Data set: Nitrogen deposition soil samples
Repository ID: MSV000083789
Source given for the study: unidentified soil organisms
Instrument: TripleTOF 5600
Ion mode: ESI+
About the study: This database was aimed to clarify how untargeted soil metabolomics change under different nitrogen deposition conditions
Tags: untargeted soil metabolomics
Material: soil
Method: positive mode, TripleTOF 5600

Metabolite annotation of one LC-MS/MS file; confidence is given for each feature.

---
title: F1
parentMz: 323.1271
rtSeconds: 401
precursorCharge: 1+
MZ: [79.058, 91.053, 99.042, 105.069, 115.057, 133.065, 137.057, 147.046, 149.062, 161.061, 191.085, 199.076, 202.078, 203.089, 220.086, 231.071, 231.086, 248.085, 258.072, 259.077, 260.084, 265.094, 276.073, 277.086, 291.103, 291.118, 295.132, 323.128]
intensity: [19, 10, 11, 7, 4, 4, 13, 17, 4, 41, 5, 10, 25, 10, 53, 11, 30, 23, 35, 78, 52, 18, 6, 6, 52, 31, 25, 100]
annotation: [null, "C7H7+", null, "C8H9+", null, "C9H9O+ (C11H10O3 lost)", null, "C9H7O2+ (C11H12O2 lost)", null, "C10H9O2+ (C10H10O2 lost)", "C15H11+ (C5H8O4 lost)", "C13H11O2+ (C7H8O2 lost)", null, null, null, null, null, null, null, "C18H11O2+ (C2H8O2 lost)", null, null, null, "C18H13O3+ (C2H6O lost)", "C19H15O3+ (CH4O lost)", null, "C19H19O3+ (CO lost)", "C20H19O4+ (precursor)"]
Result: The ion is C20H19O4+. May be an in-source fragment. Estimated probability 0.93.

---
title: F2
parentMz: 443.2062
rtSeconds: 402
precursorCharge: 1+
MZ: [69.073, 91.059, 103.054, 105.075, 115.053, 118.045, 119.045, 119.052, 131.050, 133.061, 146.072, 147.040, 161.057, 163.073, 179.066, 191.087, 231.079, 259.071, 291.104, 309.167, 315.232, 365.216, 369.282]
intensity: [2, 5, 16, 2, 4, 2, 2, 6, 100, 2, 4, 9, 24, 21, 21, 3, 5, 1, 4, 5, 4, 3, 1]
annotation: [null, null, "C8H7+", null, null, null, null, null, "C9H7O+", null, null, null, null, null, null, null, "C17H11O+", null, null, "C24H21+ (CH10O7 lost)", null, null, null]
Result: The ion is C25H31O7+. Another ion of the same compound would help confirm this. Estimated probability 0.92.

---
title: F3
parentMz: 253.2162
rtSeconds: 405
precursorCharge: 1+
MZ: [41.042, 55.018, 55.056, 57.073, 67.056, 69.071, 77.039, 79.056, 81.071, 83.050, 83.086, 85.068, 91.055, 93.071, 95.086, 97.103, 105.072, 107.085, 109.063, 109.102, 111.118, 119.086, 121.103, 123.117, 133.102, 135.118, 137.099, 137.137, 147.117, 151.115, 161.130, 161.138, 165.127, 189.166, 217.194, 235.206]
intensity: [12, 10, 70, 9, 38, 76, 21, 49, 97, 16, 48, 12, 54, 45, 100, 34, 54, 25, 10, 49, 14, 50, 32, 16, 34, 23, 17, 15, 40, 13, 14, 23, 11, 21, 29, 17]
annotation: [null, null, null, null, "C5H7+ (C11H22O2 lost)", "C5H9+ (C11H20O2 lost)", "C6H5+ (C10H24O2 lost)", "C6H7+ (C10H22O2 lost)", "C6H9+ (C10H20O2 lost)", "C5H7O+ (C11H22O lost)", "C6H11+ (C10H18O2 lost)", null, "C7H7+ (C9H22O2 lost)", "C7H9+ (C9H20O2 lost)", "C7H11+ (C9H18O2 lost)", "C7H13+ (C9H16O2 lost)", null, "C8H11+ (C8H18O2 lost)", null, "C8H13+ (C8H16O2 lost)", "C8H15+ (C8H14O2 lost)", "C9H11+ (C7H18O2 lost)", "C9H13+ (C7H16O2 lost)", "C9H15+ (C7H14O2 lost)", "C10H13+ (C6H16O2 lost)", "C10H15+ (C6H14O2 lost)", null, null, null, null, null, null, "C11H17O+ (C5H12O lost)", null, "C16H25+ (2 H2O lost)", "C16H27O+ (H2O lost)"]
Result: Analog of FA 18:2; mass difference -28.0313, -C2H4. (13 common, 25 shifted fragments) So [M+H]+ of C16H28O2. Most simply C2H4 fewer (chain two carbons shorter), position undetermined. The link is tentative.

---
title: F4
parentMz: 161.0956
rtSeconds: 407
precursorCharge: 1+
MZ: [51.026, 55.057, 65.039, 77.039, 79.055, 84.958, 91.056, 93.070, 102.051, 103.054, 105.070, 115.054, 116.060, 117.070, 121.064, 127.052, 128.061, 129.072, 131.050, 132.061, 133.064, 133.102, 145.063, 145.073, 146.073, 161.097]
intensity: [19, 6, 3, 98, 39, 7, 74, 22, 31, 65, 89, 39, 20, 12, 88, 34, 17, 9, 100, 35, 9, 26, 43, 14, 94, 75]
annotation: [null, null, null, "C6H5+ (C5H8O lost)", "C6H7+ (C5H6O lost)", null, null, "C7H9+ (C4H4O lost)", null, "C8H7+ (C3H6O lost)", "C8H9+ (C3H4O lost)", "C9H7+ (C2H6O lost)", null, "C9H9+ (C2H4O lost)", "C8H9O+ (C3H4 lost)", null, null, null, "C9H7O+ (C2H6 lost)", null, null, "C10H13+ (CO lost)", null, null, null, "C11H13O+ (precursor)"]
Result: The ion is C11H13O+. Estimated probability 1.00.

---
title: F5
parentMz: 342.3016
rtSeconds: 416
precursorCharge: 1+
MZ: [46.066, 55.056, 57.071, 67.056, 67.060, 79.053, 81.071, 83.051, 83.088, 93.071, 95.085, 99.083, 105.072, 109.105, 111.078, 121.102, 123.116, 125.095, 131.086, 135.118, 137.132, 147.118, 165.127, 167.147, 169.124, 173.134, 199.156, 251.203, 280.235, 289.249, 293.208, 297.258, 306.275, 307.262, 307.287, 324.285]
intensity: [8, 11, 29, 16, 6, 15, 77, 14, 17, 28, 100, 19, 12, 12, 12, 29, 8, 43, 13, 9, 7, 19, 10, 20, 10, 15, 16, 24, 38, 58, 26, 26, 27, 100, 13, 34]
annotation: [null, "C4H7+", "C4H9+", null, null, null, "C6H9+", null, null, "C7H9+", "C7H11+", null, null, null, null, "C9H13+", "C9H15+", "C8H13O+", "C10H11+", "C10H15+", "C10H17+", "C11H15+ (C9H25NO3 lost)", "C11H17O+ (C9H23NO2 lost)", null, "C10H17O2+ (C10H23NO lost)", "C13H17+ (C7H23NO3 lost)", null, null, null, null, null, null, null, "C20H35O2+ (H2O + NH3 lost)", null, null]
Result: The ion is C20H40NO3+. Estimated probability 1.00.

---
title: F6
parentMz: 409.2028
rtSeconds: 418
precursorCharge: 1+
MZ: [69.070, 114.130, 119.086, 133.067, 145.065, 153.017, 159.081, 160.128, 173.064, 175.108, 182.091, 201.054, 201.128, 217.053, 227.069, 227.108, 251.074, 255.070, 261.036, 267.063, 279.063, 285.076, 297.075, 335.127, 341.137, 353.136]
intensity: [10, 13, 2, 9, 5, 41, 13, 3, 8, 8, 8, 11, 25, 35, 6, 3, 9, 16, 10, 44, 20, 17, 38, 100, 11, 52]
annotation: ["C5H9+", null, null, null, "C10H9O+", "C7H5O4+", "C11H11O+", null, null, null, null, "C12H9O3+", "C14H17O+", null, "C14H11O3+ (C11H18O2 lost)", null, null, null, null, null, "C17H11O4+ (C8H18O lost)", "C16H13O5+ (C9H16 lost)", "C17H13O5+ (C8H16 lost)", "C21H19O4+ (C4H10O lost)", "C20H21O5+ (C5H8 lost)", "C21H21O5+ (C4H8 lost)"]
Result: Ion C25H29O5+, likely [M+H]+ of C25H28O5; structure open. Estimated probability 0.94.
Ranked candidates for C25H28O5 [M+H]+: Abyssinone V, CC(C)=CCc1cc(C2CC(=O)c3c(O)cc(O)cc3O2)cc(CC=C(C)C)c1O (36%) | CC(C)=CCc1cc(C2CC(=O)c3c(O)cc(O)cc3O2)cc2c1OC(C)(C)CC2 (5%) | not listed (59%)

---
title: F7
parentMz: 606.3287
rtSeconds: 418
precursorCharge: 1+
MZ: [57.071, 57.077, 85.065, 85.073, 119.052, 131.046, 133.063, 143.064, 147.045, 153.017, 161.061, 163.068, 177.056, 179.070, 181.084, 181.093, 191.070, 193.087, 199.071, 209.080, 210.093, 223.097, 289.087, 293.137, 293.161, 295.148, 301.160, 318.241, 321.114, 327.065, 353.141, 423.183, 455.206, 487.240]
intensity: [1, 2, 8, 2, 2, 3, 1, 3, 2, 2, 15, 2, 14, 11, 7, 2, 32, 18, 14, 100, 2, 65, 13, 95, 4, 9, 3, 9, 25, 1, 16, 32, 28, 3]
annotation: [null, null, "C5H9O+", null, null, null, null, null, null, null, "C10H9O2+", null, "C10H9O3+", "C10H11O3+", null, null, "C11H11O3+", "C11H13O3+", null, "C11H13O4+", null, "C12H15O4+", "C19H13O3+", "C16H21O5+", null, "C23H19+", null, null, "C20H17O4+", null, null, null, null, null]
Result: Ion C32H48NO10+, likely [M+NH4]+ of C32H44O10; structure open. Estimated probability 0.93.
Ranked candidates for C32H44O10 [M+NH4]+: COc1cc(C(OC)C(COC(=O)CC(C)C)Oc2c(OC)cc(C=CCOC(=O)CC(C)C)cc2OC)ccc1O (in silico) (15%) | COc1cc(C=CCOC(=O)CC(C)C)ccc1OC(COC(=O)CC(C)C)C(OC)c1cc(OC)c(O)c(OC)c1 (in silico) (4%) | not listed (81%)

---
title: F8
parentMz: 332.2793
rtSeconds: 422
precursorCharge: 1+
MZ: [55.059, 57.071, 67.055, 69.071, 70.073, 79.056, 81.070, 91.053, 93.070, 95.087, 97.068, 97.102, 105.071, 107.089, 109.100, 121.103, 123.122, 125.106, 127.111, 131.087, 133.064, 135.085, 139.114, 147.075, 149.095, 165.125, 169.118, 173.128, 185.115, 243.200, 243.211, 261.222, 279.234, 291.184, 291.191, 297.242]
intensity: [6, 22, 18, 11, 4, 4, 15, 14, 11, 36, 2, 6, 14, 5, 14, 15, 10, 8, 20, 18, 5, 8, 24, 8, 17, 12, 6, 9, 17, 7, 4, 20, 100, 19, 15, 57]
annotation: [null, "C4H9+", "C5H7+", "C5H9+", null, null, "C6H9+", "C7H7+", "C7H9+", "C7H11+", null, "C7H13+", "C8H9+", null, "C8H13+", null, null, null, "C8H15O+", "C10H11+", "C9H9O+ (C9H29NO3 lost)", null, "C9H15O+ (C9H23NO3 lost)", null, "C10H13O+ (C8H25NO3 lost)", null, null, null, null, null, null, "C18H29O+ (H9NO3 lost)", "C18H31O2+ (2 H2O + NH3 lost)", null, null, "C18H33O3+ (H2O + NH3 lost)"]
Result: Ion C18H38NO4+, likely [M+NH4]+ of C18H34O4; structure open. Estimated probability 0.99.

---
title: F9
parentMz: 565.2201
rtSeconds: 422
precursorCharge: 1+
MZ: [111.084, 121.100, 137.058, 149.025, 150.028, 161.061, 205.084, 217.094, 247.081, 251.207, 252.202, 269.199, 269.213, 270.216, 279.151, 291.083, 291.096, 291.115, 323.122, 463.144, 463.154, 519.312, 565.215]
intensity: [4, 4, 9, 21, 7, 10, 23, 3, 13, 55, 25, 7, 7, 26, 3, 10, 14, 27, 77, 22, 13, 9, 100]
annotation: [null, "C9H13+", null, "C8H5O3+", null, "C10H9O2+", "C12H13O3+", null, "C10H15O7+", null, null, null, "C16H29O3+", null, "C18H24K+", null, null, null, "C22H20K+", null, "C25H28KO6+ (C5H10O2 lost)", null, "C30H38KO8+ (precursor)"]
Result: Ion C30H38KO8+, likely [M+K]+ of C30H38O8; structure open. Likely class: 2-arylbenzofuran flavonoids. Another ion of the same compound would help confirm this. Estimated probability 0.92.

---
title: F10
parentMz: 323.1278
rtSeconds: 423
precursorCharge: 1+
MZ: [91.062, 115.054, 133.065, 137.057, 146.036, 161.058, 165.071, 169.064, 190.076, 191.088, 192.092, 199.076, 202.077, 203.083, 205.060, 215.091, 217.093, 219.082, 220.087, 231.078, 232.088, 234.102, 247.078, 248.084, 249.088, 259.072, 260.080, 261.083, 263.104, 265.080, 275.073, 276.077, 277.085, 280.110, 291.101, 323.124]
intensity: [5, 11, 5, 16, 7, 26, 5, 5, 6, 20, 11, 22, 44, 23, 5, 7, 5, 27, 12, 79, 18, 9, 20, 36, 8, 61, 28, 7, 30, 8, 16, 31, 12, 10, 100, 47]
annotation: [null, "C9H7+", "C9H9O+ (C11H10O3 lost)", null, null, null, "C13H9+ (C7H10O4 lost)", "C12H9O+ (C8H10O3 lost)", null, "C15H11+ (C5H8O4 lost)", null, "C13H11O2+ (C7H8O2 lost)", null, null, null, null, null, "C16H11O+ (C4H8O3 lost)", null, null, null, null, "C17H11O2+ (C3H8O2 lost)", null, null, null, null, null, null, null, "C18H11O3+ (C2H8O lost)", null, "C18H13O3+ (C2H6O lost)", null, "C19H15O3+ (CH4O lost)", null]
Result: The ion is C20H19O4+. Estimated probability 1.00.

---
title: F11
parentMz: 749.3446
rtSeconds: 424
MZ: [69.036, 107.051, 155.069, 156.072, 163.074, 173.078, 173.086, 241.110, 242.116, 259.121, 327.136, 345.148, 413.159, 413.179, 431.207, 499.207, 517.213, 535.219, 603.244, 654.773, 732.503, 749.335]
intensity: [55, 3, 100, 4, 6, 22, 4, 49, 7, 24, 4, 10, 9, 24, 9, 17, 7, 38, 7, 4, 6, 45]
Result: Unassigned.

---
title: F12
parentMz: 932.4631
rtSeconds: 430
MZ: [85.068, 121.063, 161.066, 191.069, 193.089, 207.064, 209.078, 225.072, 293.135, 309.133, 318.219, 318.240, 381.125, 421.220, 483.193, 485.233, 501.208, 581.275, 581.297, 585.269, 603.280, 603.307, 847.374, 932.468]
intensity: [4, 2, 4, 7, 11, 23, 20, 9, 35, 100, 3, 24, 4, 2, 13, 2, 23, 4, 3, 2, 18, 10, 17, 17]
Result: No confident match or formula.

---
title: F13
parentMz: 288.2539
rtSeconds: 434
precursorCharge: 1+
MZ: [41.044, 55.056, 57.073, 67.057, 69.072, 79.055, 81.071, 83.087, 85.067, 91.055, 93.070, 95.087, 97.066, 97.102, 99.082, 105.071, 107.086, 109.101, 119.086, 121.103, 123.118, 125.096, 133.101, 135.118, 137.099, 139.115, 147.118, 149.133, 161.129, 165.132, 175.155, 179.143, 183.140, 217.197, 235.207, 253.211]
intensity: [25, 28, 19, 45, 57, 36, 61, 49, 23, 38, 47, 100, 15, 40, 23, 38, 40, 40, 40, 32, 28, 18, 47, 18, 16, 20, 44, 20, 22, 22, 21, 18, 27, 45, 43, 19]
annotation: [null, null, null, null, null, "C6H7+", "C6H9+", "C6H11+", "C5H9O+", "C7H7+ (C9H27NO3 lost)", "C7H9+ (C9H25NO3 lost)", "C7H11+ (C9H23NO3 lost)", "C6H9O+ (C10H25NO2 lost)", "C7H13+ (C9H21NO3 lost)", "C6H11O+ (C10H23NO2 lost)", "C8H9+ (C8H25NO3 lost)", "C8H11+ (C8H23NO3 lost)", "C8H13+ (C8H21NO3 lost)", "C9H11+ (C7H23NO3 lost)", null, "C9H15+ (C7H19NO3 lost)", "C8H13O+ (C8H21NO2 lost)", "C10H13+ (C6H21NO3 lost)", "C10H15+ (C6H19NO3 lost)", null, null, "C11H15+ (C5H19NO3 lost)", "C11H17+ (C5H17NO3 lost)", null, null, null, null, null, "C16H25+ (H9NO3 lost)", "C16H27O+ (2 H2O + NH3 lost)", null]
Result: The ion is C16H34NO3+. Another ion of the same compound would help confirm this. Estimated probability 0.92.

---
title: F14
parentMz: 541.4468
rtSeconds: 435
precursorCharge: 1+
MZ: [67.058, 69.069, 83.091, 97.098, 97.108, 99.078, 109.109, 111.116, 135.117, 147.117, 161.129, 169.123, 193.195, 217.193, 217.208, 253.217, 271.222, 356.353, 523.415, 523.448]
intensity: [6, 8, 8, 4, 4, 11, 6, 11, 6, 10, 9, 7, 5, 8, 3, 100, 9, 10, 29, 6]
annotation: [null, "C5H9+", null, null, null, null, null, "C8H15+", "C10H15+", "C11H15+", null, "C10H17O2+", "C14H25+", null, null, "C16H29O2+", null, null, null, null]
Result: The ion is C32H61O6+. Another ion of the same compound would help confirm this. Estimated probability 0.94.

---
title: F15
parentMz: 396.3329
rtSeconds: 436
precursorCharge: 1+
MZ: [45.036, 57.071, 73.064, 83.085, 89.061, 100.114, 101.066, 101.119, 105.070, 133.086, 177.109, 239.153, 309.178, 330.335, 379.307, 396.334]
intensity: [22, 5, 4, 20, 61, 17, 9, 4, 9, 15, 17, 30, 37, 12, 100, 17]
annotation: [null, "C4H9+", null, "C6H11+", "C4H9O2+", null, null, null, "C8H9+", "C6H13O3+", null, null, null, null, "C20H43O6+ (NH3 lost)", "C20H46NO6+ (precursor)"]
Result: Ion C20H46NO6+, likely [M+NH4]+ of C20H42O6; structure open. Likely class: Organooxygen compounds. Estimated probability 0.91.
Ranked candidates for C20H42O6 [M+NH4]+: 2-[2-[2-[2-(2-decoxyethoxy)ethoxy]ethoxy]ethoxy]ethanol, CCCCCCCCCCOCCOCCOCCOCCOCCO (45%) | CCCCCCC(C)CCOCCOCCOCCOCCOCCO (7%) | CCC(C)CCCCCCOCCOCCOCCOCCOCCO (6%) | CC(C)CCCC(C)CCOCCOCCOCCOCCOCCO (5%) | CC(C)CCCCCCCOCCOCCOCCOCCOCCO (3%) | not listed (34%)

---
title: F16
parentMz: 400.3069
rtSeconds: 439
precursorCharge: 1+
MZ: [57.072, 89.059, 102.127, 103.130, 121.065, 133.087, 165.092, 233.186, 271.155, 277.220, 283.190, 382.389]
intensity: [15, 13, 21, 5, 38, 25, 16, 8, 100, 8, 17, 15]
annotation: [null, null, null, null, "C8H9O+", null, "C10H13O2+", null, "C14H23O5+ (C8H19N lost)", null, "C16H27O4+ (C6H15NO lost)", null]
Result: The ion is C22H42NO5+. Likely class: Benzene and substituted derivatives. Estimated probability 1.00.

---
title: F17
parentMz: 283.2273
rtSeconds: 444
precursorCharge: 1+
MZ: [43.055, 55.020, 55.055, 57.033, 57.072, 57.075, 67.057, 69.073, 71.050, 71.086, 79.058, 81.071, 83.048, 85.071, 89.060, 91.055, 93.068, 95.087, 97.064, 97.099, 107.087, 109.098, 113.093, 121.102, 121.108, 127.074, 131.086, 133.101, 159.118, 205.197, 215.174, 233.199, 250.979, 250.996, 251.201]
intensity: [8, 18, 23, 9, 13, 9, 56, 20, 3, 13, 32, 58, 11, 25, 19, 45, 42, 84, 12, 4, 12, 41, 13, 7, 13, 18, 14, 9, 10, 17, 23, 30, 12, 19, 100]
annotation: ["C3H7+", null, "C4H7+", "C3H5O+", null, null, null, null, null, "C5H11+", null, "C6H9+", "C5H7O+", null, null, "C7H7+ (C10H24O3 lost)", null, "C7H11+ (C10H20O3 lost)", "C6H9O+ (C11H22O2 lost)", null, "C8H11+ (C9H20O3 lost)", null, null, "C9H13+ (C8H18O3 lost)", null, null, "C10H11+ (C7H20O3 lost)", "C10H13+ (C7H18O3 lost)", null, "C15H25+ (C2H6O3 lost)", null, null, null, null, "C16H27O2+ (CH4O lost)"]
Result: The ion is C17H31O3+. Estimated probability 0.97.

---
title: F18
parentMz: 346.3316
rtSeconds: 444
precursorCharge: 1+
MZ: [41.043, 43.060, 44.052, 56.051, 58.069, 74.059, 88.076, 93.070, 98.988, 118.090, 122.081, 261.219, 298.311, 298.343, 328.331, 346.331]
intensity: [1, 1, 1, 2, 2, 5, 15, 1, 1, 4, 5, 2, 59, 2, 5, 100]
annotation: [null, null, null, null, null, "C3H8NO+", "C4H10NO+", null, null, null, "C4H12NO3+", null, "C19H40NO+ (CH4O2 lost)", null, null, "C20H44NO3+ (precursor)"]
Result: The ion is C20H44NO3+. Likely class: Organonitrogen compounds. Estimated probability 1.00.
Ranked candidates for C20H44NO3 [M]+: CCCCCCCCCCCCCCCC[N+](O)(CCO)CCO (in silico) (18%) | not listed (82%)
